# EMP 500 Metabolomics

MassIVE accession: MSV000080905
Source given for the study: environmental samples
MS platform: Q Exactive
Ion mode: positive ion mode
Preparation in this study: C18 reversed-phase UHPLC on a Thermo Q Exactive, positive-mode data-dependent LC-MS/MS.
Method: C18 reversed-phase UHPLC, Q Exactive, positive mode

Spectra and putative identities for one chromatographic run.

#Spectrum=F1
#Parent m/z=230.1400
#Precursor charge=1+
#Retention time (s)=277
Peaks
* 230.141 <100> precursor
* 148.087 <19> C8H10N3+ loss of C4H6N2
* 189.114 <16> C10H13N4+ loss of C2H3N
* 149.071 <4>
* 213.113 <4> C12H13N4+ loss of NH3
* 124.087 <3> C6H10N3+ loss of C6H6N2
* 99.008 <3>
* 210.098 <2>
* 150.819 <2>
* 97.101 <2> C7H13+ loss of C5H3N5
ID: Ion formula C12H16N5+; adduct and structure open. Class: Diazines.

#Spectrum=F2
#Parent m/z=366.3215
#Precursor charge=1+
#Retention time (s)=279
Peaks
* 89.060 <100>
* 195.123 <69> C8H19O5+ loss of C11H25N
* 133.086 <44>
* 71.086 <20> C5H11+
* 57.070 <19> C4H9+
* 85.101 <18> C6H13+
* 80.948 <18>
* 349.298 <12>
* 177.112 <9>
* 151.097 <8> C6H15O4+
* 107.070 <7> C4H11O3+
* 82.945 <3>
* 95.085 <2>
* 246.738 <1>
* 75.020 <1>
* 99.117 <1>
* 164.901 <1>
* 69.046 <1>
* 55.055 <1>
* 67.054 <1>
ID: Likely formula C19H40O5 ([M+NH4]+, ion C19H44NO5+). Class: Organooxygen compounds.
Ranked candidates for C19H40O5 [M+NH4]+: 2-[2-[2-(2-undecoxyethoxy)ethoxy]ethoxy]ethanol, CCCCCCCCCCCOCCOCCOCCOCCO 0.49 | none of these 0.51

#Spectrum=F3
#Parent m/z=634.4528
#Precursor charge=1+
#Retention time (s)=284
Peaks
* 89.060 <100> C4H9O2+
* 133.086 <67> C6H13O3+
* 71.086 <33> C5H11+
* 291.232 <28> C19H31O2+
* 121.065 <27> C8H9O+
* 177.112 <25> C8H17O4+
* 85.101 <24> C6H13+
* 247.205 <24> C17H27O+
* 87.044 <11> C4H7O2+
* 57.070 <11> C4H9+
* 80.948 <7>
* 131.070 <7> C6H11O3+
* 341.208 <6>
* 147.080 <6> C10H11O+
* 210.077 <6>
* 598.677 <6>
* 194.846 <5>
* 53.931 <5>
* 161.845 <5>
* 93.039 <5>
ID: Level 3: C33H60O10 | [M+NH4]+ | Nonoxynol-9 or isomer | CCCCCCCCCc1ccc(OCCOCCOCCOCCOCCOCCOCCOCCOCCO)cc1. Belongs to Phenol ethers.

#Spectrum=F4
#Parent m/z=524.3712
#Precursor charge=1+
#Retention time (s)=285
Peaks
* 184.073 <100> C5H15NO4P+
* 104.107 <95> C5H14NO+
* 86.097 <18> C5H12N+
* 80.948 <7>
* 506.366 <6>
* 434.774 <4>
* 146.017 <4>
* 94.091 <4>
* 79.934 <4>
* 61.055 <3>
ID: LPC 18:0, C26H54NO7P, [M+H]+; lysophosphatidylcholine by its class-specific fragments. Branching and the place of the chain on the backbone are not determined.

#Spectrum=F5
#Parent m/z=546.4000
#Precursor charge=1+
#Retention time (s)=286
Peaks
* 89.060 <100>
* 133.086 <82>
* 71.086 <37> C5H11+
* 291.232 <35> C19H31O2+
* 85.102 <28> C6H13+
* 247.206 <26> C17H27O+
* 165.092 <25> C10H13O2+
* 121.065 <25> C8H9O+
* 57.071 <20> C4H9+
* 403.235 <17>
* 177.112 <15>
* 80.948 <8>
* 529.376 <7>
* 87.044 <7> C4H7O2+
* 147.081 <6> C10H11O+
* 521.380 <6>
* 209.117 <6> C12H17O3+
* 493.290 <5>
* 93.070 <5> C7H9+
* 149.098 <5>
* 109.102 <4>
* 163.111 <4>
ID: Level 3: related to the [M+NH4]+ ion of Nonoxynol-9, CCCCCCCCCc1ccc(OCCOCCOCCOCCOCCOCCOCCOCCOCCO)cc1, with -C4H8O2 (-88.0524 Da). Formula C29H52O8, [M+NH4]+. Treat the relationship as a lead only.

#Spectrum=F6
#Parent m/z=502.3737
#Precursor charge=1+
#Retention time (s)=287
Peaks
* 89.060 <100>
* 133.086 <56>
* 121.065 <43> C8H9O+
* 165.092 <35> C10H13O2+
* 71.086 <34> C5H11+
* 359.207 <32> C18H31O7+ loss of C9H21N
* 80.948 <32>
* 177.112 <25>
* 247.206 <23> C17H27O+
* 85.101 <23> C6H13+
* 291.231 <22>
* 57.070 <11> C4H9+
* 82.945 <9>
* 485.346 <8> C27H49O7+ loss of NH3
* 147.080 <8> C10H11O+
* 87.044 <7> C4H7O2+
* 447.343 <6>
* 64.984 <5>
* 72.981 <5>
ID: Ion formula C27H52NO7+; adduct and structure open. Class: Benzene and substituted derivatives.

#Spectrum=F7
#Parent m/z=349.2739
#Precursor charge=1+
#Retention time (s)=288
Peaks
* 179.143 <100> C12H19O+ loss of C10H18O2
* 349.274 <89> precursor
* 123.080 <13> C8H11O+
* 331.263 <6> C22H35O2+ loss of H2O
* 293.211 <6> C18H29O3+ loss of C4H8
* 180.147 <6>
* 109.065 <4> C7H9O+
* 95.086 <4> C7H11+
* 71.086 <4>
* 193.159 <4>
* 81.070 <3>
* 99.081 <3>
* 69.070 <3>
* 107.086 <2>
* 121.101 <2>
* 93.070 <2>
* 80.948 <2>
* 67.055 <2>
* 119.086 <2>
* 109.101 <1>
* 83.086 <1>
* 133.101 <1>
* 167.143 <1>
* 147.117 <1>
* 289.252 <1>
ID: Ion formula C22H37O3+; adduct and structure open.

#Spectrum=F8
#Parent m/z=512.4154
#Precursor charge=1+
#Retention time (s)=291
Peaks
* 89.060 <100> C4H9O2+
* 133.086 <85> C6H13O3+
* 327.200 <42> C14H31O8+ loss of C12H27N
* 177.112 <19> C8H17O4+
* 106.050 <17>
* 75.044 <15> C3H7O2+
* 80.948 <14>
* 104.107 <6>
* 57.070 <6> C4H9+
* 88.039 <6>
* 71.086 <6> C5H11+
* 211.235 <4>
* 298.677 <4>
* 110.036 <4>
* 76.958 <3>
ID: Likely formula C26H54O8 ([M+NH4]+, ion C26H58NO8+). Class: Organooxygen compounds.
Ranked candidates for C26H54O8 [M+NH4]+: Dodecylheptaglycol, CCCCCCCCCCCCOCCOCCOCCOCCOCCOCCOCCO 0.30 | CCCCCCCCCCC(C)OCCOCCOCCOCCOCCOCCOCCO (in silico) 0.05 | none of these 0.65

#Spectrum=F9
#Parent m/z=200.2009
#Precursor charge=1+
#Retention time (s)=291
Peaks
* 200.201 <100> precursor
* 69.070 <32> C5H9+ loss of C7H17NO
* 84.081 <26> C5H10N+ loss of C7H16O
* 70.065 <25> C4H8N+ loss of C8H18O
* 55.055 <23> C4H7+ loss of C8H19NO
* 83.086 <21> C6H11+ loss of C6H15NO
* 128.951 <20>
* 74.097 <19> C4H12N+ loss of C8H14O
* 131.975 <18>
* 80.948 <16>
* 97.101 <14> C7H13+ loss of C5H13NO
* 146.961 <13>
* 82.945 <12>
* 158.961 <10>
* 100.076 <9> C5H10NO+ loss of C7H16
* 57.070 <5> C4H9+ loss of C8H17NO
* 135.946 <5>
* 76.928 <5>
* 153.956 <5>
* 155.975 <5>
* 98.096 <4> C6H12N+ loss of C6H14O
* 85.101 <4> C6H13+ loss of C6H13NO
* 182.190 <4> C12H24N+ loss of H2O
* 149.985 <4>
* 55.935 <3>
* 177.980 <3>
* 176.973 <3>
* 60.045 <3> C2H6NO+ loss of C10H20
* 153.975 <3>
* 88.968 <3>
* 114.972 <3>
* 128.144 <3> C8H18N+ loss of C4H8O
* 159.969 <3>
* 125.961 <2>
* 56.050 <2> C3H6N+ loss of C9H20O
* 90.947 <2>
ID: Likely formula C12H25NO ([M+H]+, ion C12H26NO+).

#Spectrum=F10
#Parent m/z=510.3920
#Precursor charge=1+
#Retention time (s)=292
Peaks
* 104.107 <100> C5H14NO+
* 184.073 <15> C5H15NO4P+
* 510.393 <14> precursor
* 86.097 <10> C5H12N+
* 125.000 <5> C2H6O4P+
* 60.081 <4> C3H10N+
* 80.948 <3>
* 105.110 <1>
* 82.945 <1>
ID: [M+H]+ of LPC O-18:0, C26H56NO6P; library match, given at the level the spectrum supports. The spectrum gives chain length, not branching or attachment site. (ether lysophosphatidylcholine)

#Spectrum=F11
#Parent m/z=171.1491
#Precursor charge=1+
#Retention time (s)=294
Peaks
* 171.149 <100> precursor
* 89.071 <73> C3H9N2O+ loss of C6H10
* 130.061 <58>
* 72.045 <48> C3H6NO+ loss of C6H13N
* 100.112 <42> C6H14N+ loss of C3H5NO
* 88.953 <11>
* 83.086 <10> C6H11+ loss of C3H8N2O
* 148.977 <10>
* 147.945 <9>
* 55.055 <4> C4H7+ loss of C5H12N2O
* 59.061 <3> C2H7N2+ loss of C7H12O
* 109.101 <3> C8H13+ loss of CH6N2O
* 129.934 <3>
* 67.055 <3>
* 72.081 <3>
* 85.076 <3>
* 89.940 <2>
* 130.966 <2>
* 166.954 <2>
* 111.056 <2>
* 148.944 <2>
* 95.086 <2>
* 111.092 <2>
* 81.070 <2>
* 70.065 <2>
* 71.050 <2>
* 52.896 <2>
ID: Likely formula C9H18N2O ([M+H]+, ion C9H19N2O+).

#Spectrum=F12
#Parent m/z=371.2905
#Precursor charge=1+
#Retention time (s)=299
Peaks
* 200.128 <100> C10H18NO3+ loss of C10H21NO
* 182.118 <99> C10H16NO2+ loss of C10H23NO2
* 155.107 <49> C9H15O2+
* 89.060 <47>
* 136.112 <39> C9H14N+
* 80.948 <30>
* 164.107 <24> C10H14NO+
* 133.086 <24>
* 109.101 <19> C8H13+
* 57.070 <10> C4H9+
* 73.029 <10> C3H5O2+
* 242.138 <10> C12H20NO4+ loss of C8H19N
* 137.096 <8> C9H13O+
* 327.202 <7>
* 121.101 <6> C9H13+
* 87.044 <5> C4H7O2+
* 332.368 <5>
* 138.907 <4>
* 72.059 <4>
* 207.001 <4>
* 115.081 <4>
* 83.086 <4>
* 83.998 <4>
* 56.077 <4>
ID: Likely formula C20H35NO4 ([M+NH4]+, ion C20H39N2O4+).

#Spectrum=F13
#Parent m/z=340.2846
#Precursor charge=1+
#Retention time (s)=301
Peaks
* 340.285 <100> precursor
* 298.274 <81> C18H36NO2+ loss of C2H2O
* 60.045 <43> C2H6NO+
* 280.263 <29> C18H34NO+ loss of C2H4O2
* 95.085 <23> C7H11+
* 83.085 <22> C6H11+
* 81.070 <12> C6H9+
* 80.948 <12>
* 322.272 <10>
* 69.070 <10> C5H9+
* 142.158 <9> C9H20N+ loss of C11H18O3
* 97.101 <8> C7H13+
* 164.930 <8>
* 121.102 <7> C9H13+
* 67.055 <7> C5H7+
* 184.168 <6>
* 107.085 <6> C8H11+
* 57.071 <5> C4H9+
* 245.223 <5>
* 64.978 <4>
ID: Ion formula C20H38NO3+; adduct and structure open.

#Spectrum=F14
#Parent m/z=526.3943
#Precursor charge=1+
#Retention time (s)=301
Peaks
* 89.060 <100> C4H9O2+
* 133.086 <57> C6H13O3+
* 73.029 <53> C3H5O2+
* 57.070 <32> C4H9+
* 71.086 <29> C5H11+
* 327.201 <18> C14H31O8+ loss of C12H25NO
* 85.101 <17> C6H13+
* 177.112 <13> C8H17O4+
* 80.948 <8>
* 73.065 <4> C4H9O+
* 221.139 <4> C10H21O5+
* 205.107 <3>
* 155.180 <2>
* 117.091 <2>
* 243.232 <2>
* 239.151 <2>
* 383.403 <2>
* 97.101 <2>
* 99.117 <2>
* 151.150 <2>
* 381.160 <2>
* 317.735 <2>
* 69.980 <2>
ID: Likely formula C26H52O9 ([M+NH4]+, ion C26H56NO9+). Class: Carboxylic acids and derivatives.
Ranked candidates for C26H52O9 [M+NH4]+: CCCCCCCCCCCOCCOCCOCCOCCOCCOCCOCCOC=O (in silico) 0.09 | CCCCCCCCCCCC(=O)OCCOCCOCCOCCOCCOCCOCCO 0.06 | none of these 0.85

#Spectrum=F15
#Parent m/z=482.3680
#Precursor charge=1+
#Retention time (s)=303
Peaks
* 89.060 <100> C4H9O2+
* 133.086 <53> C6H13O3+
* 73.029 <50> C3H5O2+
* 283.174 <36> C12H27O7+ loss of C12H25NO
* 71.086 <29> C5H11+
* 57.070 <29> C4H9+
* 85.101 <23> C6H13+
* 177.112 <18> C8H17O4+
* 104.107 <11>
* 437.347 <9> C23H49O7+ loss of CH3NO
* 80.948 <8>
* 151.097 <3>
* 482.363 <2> precursor
* 239.152 <2>
* 234.986 <2>
* 62.982 <2>
* 308.765 <2>
* 370.092 <2>
* 155.180 <2>
* 73.065 <2>
* 97.101 <2>
* 82.945 <2>
* 87.044 <2>
ID: Likely formula C24H48O8 ([M+NH4]+, ion C24H52NO8+). Class: Carboxylic acids and derivatives.
Ranked candidates for C24H48O8 [M+NH4]+: CCCCCCCCCCCOCCOCCOCCOCCOCCOCCOC=O (in silico) 0.06 | CCCCCCCCCCCC(=O)OCCOCCOCCOCCOCCOCCO 0.04 | none of these 0.90

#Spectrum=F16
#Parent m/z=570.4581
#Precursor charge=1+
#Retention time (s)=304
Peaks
* 89.060 <100> C4H9O2+
* 133.086 <60> C6H13O3+
* 177.112 <22> C8H17O4+
* 371.227 <20> C16H35O9+ loss of C13H29N
* 57.070 <6> C4H9+
* 73.029 <6> C3H5O2+
* 80.948 <5>
* 71.086 <3>
* 87.044 <3>
* 85.101 <2>
* 283.175 <2>
* 73.065 <2>
* 134.090 <2>
* 447.344 <2>
* 403.230 <1>
ID: Likely formula C29H60O9 ([M+NH4]+, ion C29H64NO9+). Class: Organooxygen compounds.
Ranked candidates for C29H60O9 [M+NH4]+: CCCCCCCCCCCC(C)OCCOCCOCCOCCOCCOCCOCCOCCO 0.26 | CCCCCCCCCCCCCOCCOCCOCCOCCOCCOCCOCCOCCO 0.14 | CCCCCCCCCCC(CC)OCCOCCOCCOCCOCCOCCOCCOCCO (in silico) 0.04 | CCCCCCC(CCCCCC)OCCOCCOCCOCCOCCOCCOCCOCCO (in silico) 0.03 | none of these 0.53

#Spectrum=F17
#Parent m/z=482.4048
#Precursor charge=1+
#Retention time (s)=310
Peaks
* 89.060 <100>
* 133.086 <49>
* 57.070 <23> C4H9+
* 283.174 <21>
* 71.086 <20> C5H11+
* 85.101 <15> C6H13+
* 177.112 <14>
* 465.378 <9> C25H53O7+ loss of NH3
* 104.107 <8>
* 80.948 <6>
* 73.029 <5> C3H5O2+
* 73.065 <3>
* 271.264 <3>
* 447.348 <2>
* 117.091 <2>
* 97.102 <2>
* 83.086 <1>
* 301.060 <1>
* 82.946 <1>
* 348.724 <1>
* 344.865 <1>
* 454.181 <1>
* 426.243 <1>
* 69.070 <1>
* 86.940 <1>
* 58.044 <1>
ID: Likely formula C25H52O7 ([M+NH4]+, ion C25H56NO7+). Class: Organooxygen compounds.
Ranked candidates for C25H52O7 [M+NH4]+: CCCCCCCCCCCCCOCCOCCOCCOCCOCCOCCO 0.30 | CC(C)CCCCCCCCCCOCCOCCOCCOCCOCCOCCO 0.11 | none of these 0.59

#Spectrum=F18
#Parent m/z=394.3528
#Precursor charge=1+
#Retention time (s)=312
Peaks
* 89.060 <100>
* 195.123 <45> C8H19O5+ loss of C13H29N
* 133.086 <40>
* 71.086 <25> C5H11+
* 57.070 <22> C4H9+
* 377.327 <19> C21H45O5+ loss of NH3
* 85.101 <17> C6H13+
* 80.948 <13>
* 177.113 <9>
* 151.097 <7> C6H15O4+
* 107.070 <6> C4H11O3+
* 378.330 <5>
* 73.065 <3>
* 73.029 <3>
* 82.945 <2>
* 97.101 <2>
* 196.126 <2>
* 99.117 <1>
* 260.861 <1>
* 255.205 <1>
* 153.931 <1>
* 74.034 <1>
ID: Likely formula C21H44O5 ([M+NH4]+, ion C21H48NO5+). Class: Organooxygen compounds.
Ranked candidates for C21H44O5 [M+NH4]+: 2-[2-[2-(2-tridecoxyethoxy)ethoxy]ethoxy]ethanol, CCCCCCCCCCCCCOCCOCCOCCOCCO 0.30 | 2-[2-[2-[2-(11-methyldodecoxy)ethoxy]ethoxy]ethoxy]ethanol, CC(C)CCCCCCCCCCOCCOCCOCCOCCO 0.05 | none of these 0.65
